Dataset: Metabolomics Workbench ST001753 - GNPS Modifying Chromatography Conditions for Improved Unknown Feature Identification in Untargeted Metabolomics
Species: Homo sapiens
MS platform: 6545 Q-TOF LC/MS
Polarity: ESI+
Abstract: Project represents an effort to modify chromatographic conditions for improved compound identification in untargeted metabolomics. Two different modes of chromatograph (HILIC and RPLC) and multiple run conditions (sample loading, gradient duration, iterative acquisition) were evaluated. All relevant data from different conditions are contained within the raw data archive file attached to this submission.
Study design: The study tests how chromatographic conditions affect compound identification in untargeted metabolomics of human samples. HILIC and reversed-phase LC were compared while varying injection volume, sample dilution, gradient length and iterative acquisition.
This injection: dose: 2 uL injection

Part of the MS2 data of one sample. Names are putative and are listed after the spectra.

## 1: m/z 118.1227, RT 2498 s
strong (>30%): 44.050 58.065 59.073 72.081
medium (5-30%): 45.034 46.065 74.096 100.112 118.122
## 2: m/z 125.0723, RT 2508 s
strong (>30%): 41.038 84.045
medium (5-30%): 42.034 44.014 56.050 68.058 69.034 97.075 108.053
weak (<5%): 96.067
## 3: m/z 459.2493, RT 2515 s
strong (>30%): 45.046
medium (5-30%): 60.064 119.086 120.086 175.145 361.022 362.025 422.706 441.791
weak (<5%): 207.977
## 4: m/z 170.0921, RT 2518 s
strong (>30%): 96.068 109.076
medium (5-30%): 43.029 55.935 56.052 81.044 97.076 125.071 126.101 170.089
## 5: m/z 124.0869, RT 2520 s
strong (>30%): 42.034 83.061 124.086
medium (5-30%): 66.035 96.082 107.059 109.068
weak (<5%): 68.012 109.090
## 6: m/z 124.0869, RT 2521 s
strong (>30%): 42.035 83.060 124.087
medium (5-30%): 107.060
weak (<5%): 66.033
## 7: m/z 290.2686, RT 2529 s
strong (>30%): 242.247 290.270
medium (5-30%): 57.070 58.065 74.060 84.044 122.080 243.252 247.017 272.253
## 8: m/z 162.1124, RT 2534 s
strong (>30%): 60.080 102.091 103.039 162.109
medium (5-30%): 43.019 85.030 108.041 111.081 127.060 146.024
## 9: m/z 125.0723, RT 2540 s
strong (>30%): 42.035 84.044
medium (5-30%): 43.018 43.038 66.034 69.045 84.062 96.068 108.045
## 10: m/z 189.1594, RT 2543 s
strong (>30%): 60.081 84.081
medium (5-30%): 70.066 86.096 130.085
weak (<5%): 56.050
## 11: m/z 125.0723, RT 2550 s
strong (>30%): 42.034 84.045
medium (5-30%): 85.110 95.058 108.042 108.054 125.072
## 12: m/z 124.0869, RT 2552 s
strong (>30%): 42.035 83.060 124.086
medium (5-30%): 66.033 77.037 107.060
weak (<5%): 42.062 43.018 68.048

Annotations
1 (118.1227): Formula C6H15NO, ion [M+H]+. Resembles N,N-Diethylethanolamine (CCN(CC)CCO) but not peak for peak; possibly an isomer. Compound class: Organonitrogen compounds.
Peak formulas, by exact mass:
44.050: C2H6N+
45.034: C2H5O+
46.065: C2H8N+
58.065: C3H8N+
72.081: C4H10N+
74.096: C4H12N+
100.112: C6H14N+
118.122: C6H16NO+ precursor
2 (125.0723): Ion formula C6H9N2O+; adduct and structure open.
Peak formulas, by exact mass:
41.038: C3H5+
42.034: C2H4N+
44.014: CH2NO+
56.050: C3H6N+
69.034: C4H5O+
84.045: C4H6NO+
97.075: C5H9N2+
3 (459.2493): No confident match or formula.
4 (170.0921): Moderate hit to 3-methylhistidine, Cn1cncc1CC(N)C(=O)O; C7H11N3O2 as [M+H]+. The formula is firmer than the structure. Could also be 1-Methyl-L-histidine (Cn1cnc(CC(N)C(=O)O)c1). (Organic acids and derivatives > Carboxylic acids and derivatives).
Peak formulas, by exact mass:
81.044: C4H5N2+
97.076: C5H9N2+
109.076: C6H9N2+
125.071: C6H9N2O+
5 (124.0869): Ion formula C6H10N3+; adduct and structure open.
Peak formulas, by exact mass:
42.034: C2H4N+
66.035: C4H4N+
83.061: C4H7N2+
124.086: C6H10N3+ precursor
6 (124.0869): Ion formula C6H10N3+; adduct and structure open.
Peak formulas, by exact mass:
83.060: C4H7N2+
107.060: C6H7N2+
124.087: C6H10N3+ precursor
7 (290.2686): Ion formula C16H36NO3+; adduct and structure open.
Peak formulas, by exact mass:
57.070: C4H9+
58.065: C3H8N+
74.060: C3H8NO+
84.044: C4H6NO+
122.080: C4H12NO3+
242.247: C15H32NO+
290.270: C16H36NO3+ precursor
8 (162.1124): Ion formula C7H16NO3+; adduct and structure open.
Peak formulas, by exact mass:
60.080: C3H10N+
102.091: C5H12NO+
103.039: C4H7O3+
9 (125.0723): Ion formula C6H9N2O+; adduct and structure open.
Peak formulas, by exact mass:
42.035: C2H4N+
43.018: C2H3O+
66.034: C4H4N+
69.045: C3H5N2+
84.044: C4H6NO+
108.045: C6H6NO+
10 (189.1594): C9H20N2O2, seen as [M+H]+. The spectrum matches Nepsilon,nepsilon,nepsilon-trimethyllysine, C[N+](C)(C)CCCCC(N)C(=O)[O-] (MSI level 2). Compound class: Organic acids and derivatives > Carboxylic acids and derivatives.
Peak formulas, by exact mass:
56.050: C3H6N+
60.081: C3H10N+ protonated trimethylamine
84.081: C5H10N+
86.096: C5H12N+
130.085: C6H12NO2+
11 (125.0723): Unknown.
12 (124.0869): Ion formula C6H10N3+; adduct and structure open.
Peak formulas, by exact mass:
42.035: C2H4N+
66.033: C4H4N+
83.060: C4H7N2+
107.060: C6H7N2+
124.086: C6H10N3+ precursor
